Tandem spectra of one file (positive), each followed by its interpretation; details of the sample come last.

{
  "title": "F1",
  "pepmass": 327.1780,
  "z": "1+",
  "peaks": [[327.1777, 100, "C15H28NaO6+ precursor"], [297.1672, 73, "C14H26NaO5+ loss of CH2O"], [286.3101, 20], [83.0856, 4, "C6H11+"], [233.0355, 4], [185.1530, 3], [153.0701, 2], [85.1014, 2], [95.0491, 2], [251.0463, 2]]
}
Ion C15H28NaO6+, likely [M+Na]+ of C15H28O6; structure open. Another ion of the same compound would help confirm this. tR 5.0 min.

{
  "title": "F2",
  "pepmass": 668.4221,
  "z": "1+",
  "peaks": [[171.1379, 100, "C10H19O2+"], [153.1274, 90, "C10H17O+"], [85.0285, 52, "C4H5O2+"], [135.1168, 31, "C10H15+"], [129.0547, 27, "C6H9O3+"], [111.0443, 19, "C6H7O2+"], [189.1486, 14, "C10H21O3+"], [83.0494, 14, "C5H7O+"], [153.0545, 11, "C8H9O3+"], [97.0648, 9, "C6H9O+"], [89.0597, 8, "C4H9O2+"], [239.0919, 8, "C12H15O5+"], [341.2684, 8, "C20H37O4+"], [133.0859, 7, "C6H13O3+"], [95.0855, 7, "C7H11+"], [171.0655, 7, "C8H11O4+"], [147.0652, 6, "C6H11O4+"], [107.0853, 6, "C8H11+"], [293.1236, 5, "C12H21O8+"], [87.0441, 4, "C4H7O2+"], [359.2792, 4, "C20H39O5+"], [83.0857, 4], [113.0598, 4], [111.1173, 4], [102.0681, 3], [247.1780, 3], [257.1026, 3], [653.0650, 3]]
}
Ion C32H62NO13+, likely [M+NH4]+ of C32H58O13; structure open. tR 5.0 min.
Ranked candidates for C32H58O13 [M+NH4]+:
Rha-Rha-C10-C10, CCCCCCCC(CC(=O)O)OC(=O)CC(CCCCCCC)OC1OC(C)C(O)C(O)C1OC1OC(C)C(O)C(O)C1O 0.33
CCCCCCCC(CC(=O)O)OC(=O)CC(CCCCCCC)OC1OC(C)C(O)C(OC2OC(C)C(O)C(O)C2O)C1O 0.06
not listed 0.61

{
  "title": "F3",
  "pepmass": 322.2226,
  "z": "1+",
  "peaks": [[185.1536, 100, "C11H21O2+ loss of C4H11NO4"], [155.1431, 69, "C10H19O+ loss of C5H13NO5"], [123.1168, 31, "C9H15+ loss of C6H17NO6"], [83.0856, 21, "C6H11+"], [99.0804, 17, "C6H11O+"], [81.0701, 17, "C6H9+"], [113.0960, 7, "C7H13O+"], [125.1327, 6, "C9H17+ loss of C6H15NO6"], [215.1646, 6, "C12H23O3+ loss of C3H9NO3"], [173.1539, 5, "C10H21O2+ loss of C5H11NO4"], [203.1639, 3], [85.0650, 3]]
}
Ion C15H32NO6+, likely [M+NH4]+ of C15H28O6; structure open. tR 5.0 min.
Ranked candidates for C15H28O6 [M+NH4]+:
9-(acetyloxymethoxy)nonoxymethyl acetate, CC(=O)OCOCCCCCCCCCOCOC(C)=O 0.16
not listed 0.84

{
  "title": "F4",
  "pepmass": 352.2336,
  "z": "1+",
  "peaks": [[185.1536, 100, "C11H21O2+ loss of C5H13NO5"], [155.1431, 73, "C10H19O+ loss of C6H15NO6"], [123.1168, 28, "C9H15+"], [103.0389, 19, "C4H7O3+"], [83.0857, 17, "C6H11+"], [99.0805, 15, "C6H11O+"], [81.0700, 12, "C6H9+"], [173.1537, 10, "C10H21O2+ loss of C6H13NO5"], [215.1638, 8, "C12H23O3+ loss of C4H11NO4"], [125.1323, 7, "C9H17+"], [113.0964, 6, "C7H13O+"], [203.1643, 5, "C11H23O3+ loss of C5H11NO4"], [87.9771, 5], [85.0649, 3], [173.9883, 3]]
}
Ion C16H34NO7+, likely [M+NH4]+ of C16H30O7; structure open. tR 5.1 min.

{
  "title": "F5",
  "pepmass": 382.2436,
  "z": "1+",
  "peaks": [[185.1536, 100, "C11H21O2+ loss of C6H15NO6"], [155.1430, 86, "C10H19O+"], [103.0390, 47, "C4H7O3+"], [123.1168, 30, "C9H15+"], [83.0857, 14, "C6H11+"], [173.1537, 14, "C10H21O2+"], [99.0805, 13, "C6H11O+"], [215.1646, 12, "C12H23O3+ loss of C5H13NO5"], [81.0701, 10, "C6H9+"], [203.1643, 10, "C11H23O3+ loss of C6H13NO5"], [125.1325, 6, "C9H17+"], [113.0959, 4, "C7H13O+"], [87.0807, 3], [183.1373, 2], [85.0648, 2], [153.1273, 2]]
}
Ion C17H36NO8+, likely [M+NH4]+ of C17H32O8; structure open. tR 5.1 min.

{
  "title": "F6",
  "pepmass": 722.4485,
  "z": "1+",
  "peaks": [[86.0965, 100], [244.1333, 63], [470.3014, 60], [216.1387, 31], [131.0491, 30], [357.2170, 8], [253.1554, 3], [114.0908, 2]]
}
Unassigned. tR 5.2 min.

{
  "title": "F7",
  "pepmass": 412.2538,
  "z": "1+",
  "peaks": [[185.1534, 100, "C11H21O2+"], [155.1430, 100, "C10H19O+"], [103.0389, 73, "C4H7O3+"], [123.1166, 31, "C9H15+"], [371.1628, 24], [215.1644, 19, "C12H23O3+ loss of C6H15NO6"], [173.1531, 14, "C10H21O2+"], [83.0857, 11, "C6H11+"], [81.0700, 10, "C6H9+"], [203.1640, 9, "C11H23O3+"], [99.0804, 8, "C6H11O+"], [183.1377, 7, "C11H19O2+"], [125.1325, 4, "C9H17+"], [113.0962, 4], [87.0804, 3], [85.0650, 3], [153.1277, 3], [141.1268, 3], [143.1431, 2], [141.0325, 2], [115.1120, 2], [213.8172, 2], [88.8973, 2]]
}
Ion C18H38NO9+, likely [M+NH4]+ of C18H34O9; structure open. tR 5.2 min.

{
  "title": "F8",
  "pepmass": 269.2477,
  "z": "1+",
  "peaks": [[109.1012, 100, "C8H13+ loss of C9H20O2"], [123.1167, 78, "C9H15+ loss of C8H18O2"], [137.1324, 44, "C10H17+ loss of C7H16O2"], [95.0855, 40, "C7H11+ loss of C10H22O2"], [83.0856, 32, "C6H11+ loss of C11H22O2"], [191.1793, 25, "C14H23+ loss of C3H10O2"], [149.1325, 25], [127.1117, 24, "C8H15O+ loss of C9H18O"], [111.1168, 22, "C8H15+ loss of C9H18O2"], [163.1483, 21], [135.1168, 21, "C10H15+ loss of C7H18O2"], [81.0700, 21, "C6H9+ loss of C11H24O2"], [97.1012, 21, "C7H13+ loss of C10H20O2"], [233.2262, 19, "C17H29+ loss of 2 H2O"], [121.1011, 19, "C9H13+ loss of C8H20O2"], [107.0855, 18, "C8H11+ loss of C9H22O2"], [269.2466, 17, "C17H33O2+ precursor"], [177.1643, 16], [85.0650, 15, "C5H9O+ loss of C12H24O"], [151.1480, 15, "C11H19+ loss of C6H14O2"], [193.1951, 11, "C14H25+ loss of C3H8O2"], [93.0700, 5, "C7H9+ loss of C10H24O2"], [125.0961, 4, "C8H13O+ loss of C9H20O"], [165.1630, 4], [99.0805, 3], [139.1119, 3], [207.2125, 3], [85.1011, 2]]
}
Ion formula C17H33O2+; adduct and structure open. tR 5.3 min.

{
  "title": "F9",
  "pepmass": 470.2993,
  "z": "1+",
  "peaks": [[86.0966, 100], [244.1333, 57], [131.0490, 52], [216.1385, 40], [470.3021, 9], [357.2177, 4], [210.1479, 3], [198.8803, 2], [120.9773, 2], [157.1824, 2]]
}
No confident match or formula. tR 5.4 min.

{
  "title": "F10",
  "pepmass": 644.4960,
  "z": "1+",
  "peaks": [[89.0598, 100, "C4H9O2+"], [133.0858, 69, "C6H13O3+"], [459.2789, 21, "C20H43O11+ loss of C12H27N"], [177.1122, 18, "C8H17O4+"], [87.0441, 9, "C4H7O2+"], [415.2553, 4], [221.1389, 4], [175.0968, 4], [644.4946, 3, "C32H70NO11+ precursor"], [283.1764, 3], [350.3141, 2], [287.2614, 2], [102.9652, 2]]
}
Ion C32H70NO11+, likely [M+NH4]+ of C32H66O11; structure open. tR 5.5 min.
Ranked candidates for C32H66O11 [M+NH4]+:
CCCCCCCCCCCCOCCOCCOCCOCCOCCOCCOCCOCCOCCOCCO 0.37
CC(C)CC(C)CC(CC(C)C)OCCOCCOCCOCCOCCOCCOCCOCCOCCOCCO 0.06
CCCCCCCCCCC(C)OCCOCCOCCOCCOCCOCCOCCOCCOCCOCCO (in silico) 0.04
not listed 0.53

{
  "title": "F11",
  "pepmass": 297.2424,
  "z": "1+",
  "peaks": [[183.1379, 100, "C11H19O2+ loss of C7H14O"], [251.2370, 20, "C17H31O+ loss of CH2O2"], [169.1587, 17, "C11H21O+ loss of C7H12O2"], [95.0856, 15, "C7H11+"], [232.9282, 12], [81.0701, 11, "C6H9+"], [250.9385, 8], [109.1011, 7, "C8H13+ loss of C10H20O3"], [279.2325, 7, "C18H31O2+ loss of H2O"], [141.1275, 6, "C9H17O+ loss of C9H16O2"], [121.1011, 4, "C9H13+ loss of C9H20O3"], [123.1168, 3], [204.9331, 3], [135.1170, 3], [256.2997, 2], [83.0859, 2], [93.0698, 2], [84.9600, 2]]
}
Ion formula C18H33O3+; adduct and structure open. tR 5.6 min.

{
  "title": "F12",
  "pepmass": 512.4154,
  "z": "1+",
  "peaks": [[89.0597, 100, "C4H9O2+"], [133.0859, 77, "C6H13O3+"], [327.2012, 44, "C14H31O8+ loss of C12H27N"], [177.1122, 20, "C8H17O4+"], [239.1489, 4, "C10H23O6+"], [283.1766, 4], [221.1383, 4], [87.0441, 2], [300.2972, 2], [345.1042, 2], [151.0977, 2]]
}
Ion C26H58NO8+, likely [M+NH4]+ of C26H54O8; structure open. Class: Organooxygen compounds. tR 5.6 min.
Ranked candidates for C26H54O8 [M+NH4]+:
Dodecylheptaglycol, CCCCCCCCCCCCOCCOCCOCCOCCOCCOCCOCCO 0.30
CCCCCCCCCCC(C)OCCOCCOCCOCCOCCOCCOCCO (in silico) 0.05
not listed 0.65

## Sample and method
Organism: Tunicata
Mass spectrometer: Q Exactive
Preparation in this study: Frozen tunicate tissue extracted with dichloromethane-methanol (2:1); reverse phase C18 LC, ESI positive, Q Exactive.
Material: tunicate tissue
Method: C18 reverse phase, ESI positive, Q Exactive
Extract: dichloromethane-methanol (2:1)
Project: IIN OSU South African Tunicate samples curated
